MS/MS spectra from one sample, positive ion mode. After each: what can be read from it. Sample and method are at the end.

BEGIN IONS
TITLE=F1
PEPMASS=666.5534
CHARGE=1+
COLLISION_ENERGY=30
74.0635 4
89.0601 3
340.3584 40 C22H46NO+
341.3615 6
384.3849 31 C24H50NO2+
385.3885 5
428.4107 33 C26H54NO3+
429.4150 6
472.4370 7 C28H58NO4+
497.2715 5
498.2784 4
516.4626 7 C30H62NO5+
560.4899 20 C32H66NO6+
561.4938 4
604.5179 11 C34H70NO7+ (loss of C2H6O2)
648.5439 17 C36H74NO8+ (loss of H2O)
649.5438 4
666.5573 100 precursor
END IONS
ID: Level 4: C36H75NO9 | [M+H]+. tR 374 s.

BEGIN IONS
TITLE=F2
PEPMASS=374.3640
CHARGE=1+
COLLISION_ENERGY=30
56.0496 5 C3H6N+
57.0701 3 C4H9+
58.0653 5 C3H8N+
60.0446 1
71.0858 2 C5H11+
74.0602 9 C3H8NO+
86.0603 2
88.0760 3 C4H10NO+
91.0545 1
118.0865 4 C5H12NO2+
122.0815 11 C4H12NO3+
312.3265 1
326.3428 43 C21H44NO+ (loss of CH4O2)
327.3459 7
356.3543 5 C22H46NO2+ (loss of H2O)
374.3640 100 precursor
END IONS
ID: The ion is C22H48NO3+. Class: Organonitrogen compounds. (p = 0.98). tR 374 s.

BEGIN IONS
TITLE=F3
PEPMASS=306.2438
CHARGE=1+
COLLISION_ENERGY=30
57.0701 14 C4H9+
165.1277 8 C11H17O+
194.1183 100 C11H16NO2+
195.1223 8
250.1811 60 C15H24NO2+ (loss of C4H8)
251.1864 7
END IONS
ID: The ion is C19H32NO2+. Class: Benzene and substituted derivatives. (p = 1.00). tR 375 s.

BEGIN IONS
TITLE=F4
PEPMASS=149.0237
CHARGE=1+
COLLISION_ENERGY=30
59.0427 1
65.0391 2 C5H5+ (loss of C3O3)
121.0290 14 C7H5O2+ (loss of CO)
121.0392 3
126.9722 2
140.1368 1
149.0238 100 precursor
END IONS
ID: The ion is C8H5O3+. (p = 1.00). tR 375 s.

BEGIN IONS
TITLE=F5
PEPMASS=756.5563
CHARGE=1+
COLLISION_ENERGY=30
86.0966 5 C5H12N+
184.0739 100 C5H15NO4P+
185.0772 3
END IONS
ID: Level 3: PC 34:3 | C42H78NO8P | [M+H]+. tR 376 s.

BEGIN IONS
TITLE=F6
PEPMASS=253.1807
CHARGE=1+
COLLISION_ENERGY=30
57.0701 31 C4H9+
97.0287 10 C5H5O2+
99.0444 5 C5H7O2+
123.0444 9 C7H7O2+
141.0551 81 C7H9O3+
142.0584 5
179.1073 25 C11H15O2+ (loss of C4H10O)
197.1178 100 C11H17O3+ (loss of C4H8)
198.1213 10
END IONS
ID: Ion C15H25O3+, likely [M+H]+ of C15H24O3; structure open. (p = 0.95). tR 376 s.
Ranked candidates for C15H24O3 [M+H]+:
- 5,7-ditert-butyl-8-oxabicyclo[3.2.1]octane-3,6-dione, CC(C)(C)C1C(=O)C2(C(C)(C)C)CC(=O)CC1O2, p=0.09
- CC(C)(C)CC(=O)C=CC=CC(=O)OC(C)(C)C (in silico), p=0.04
- not listed, p=0.87

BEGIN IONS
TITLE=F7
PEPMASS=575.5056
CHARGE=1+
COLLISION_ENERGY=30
67.0544 56 C5H7+
69.0700 36 C5H9+
71.0857 51 C5H11+
79.0543 19 C6H7+
81.0701 92 C6H9+
83.0857 37 C6H11+
85.1014 36 C6H13+
89.0601 9
93.0700 24 C7H9+
95.0858 100 C7H11+
97.1015 25 C7H13+
107.0858 18 C8H11+
109.1015 50 C8H13+
121.1014 20 C9H13+
123.1173 22 C9H15+
133.1018 9 C10H13+
135.1171 13 C10H15+
575.5046 13 precursor
END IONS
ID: The ion is C37H67O4+. Class: Glycerolipids. (p = 1.00). tR 377 s.

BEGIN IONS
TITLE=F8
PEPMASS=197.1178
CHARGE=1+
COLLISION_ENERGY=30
57.0700 66 C4H9+
81.0337 7 C5H5O+
95.0496 15 C6H7O+
97.0287 47 C5H5O2+
99.0445 15 C5H7O2+ (loss of C6H10O)
105.0338 68 C7H5O+ (loss of C4H12O2)
109.1011 5 C8H13+ (loss of C3H4O3)
113.0607 8 C6H9O2+ (loss of C5H8O)
119.0496 25 C8H7O+ (loss of C3H10O2)
123.0443 33 C7H7O2+ (loss of C4H10O)
137.0967 8 C9H13O+ (loss of C2H4O2)
141.0551 100 C7H9O3+ (loss of C4H8)
141.0919 12 C8H13O2+ (loss of C3H4O)
142.0583 6
151.1120 16 C10H15O+ (loss of CH2O2)
179.1072 63 C11H15O2+ (loss of H2O)
180.1107 7
197.1183 26 precursor
END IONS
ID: The ion is C11H17O3+. (p = 1.00). tR 378 s.

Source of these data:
Mass spectrometer: Thermo Orbitrap Exploris 120
Sample metadata: method: positive ion mode; strain: isolate FR1; group: thermophile; material: sterilized milk culture; treatment: thermophilic isolate inoculated, 55 C for 48 hours; chromatography: Reversed phase; ACQUITY UPLC HSS T3 (150 x 2.1mm,1.8um)
Dataset: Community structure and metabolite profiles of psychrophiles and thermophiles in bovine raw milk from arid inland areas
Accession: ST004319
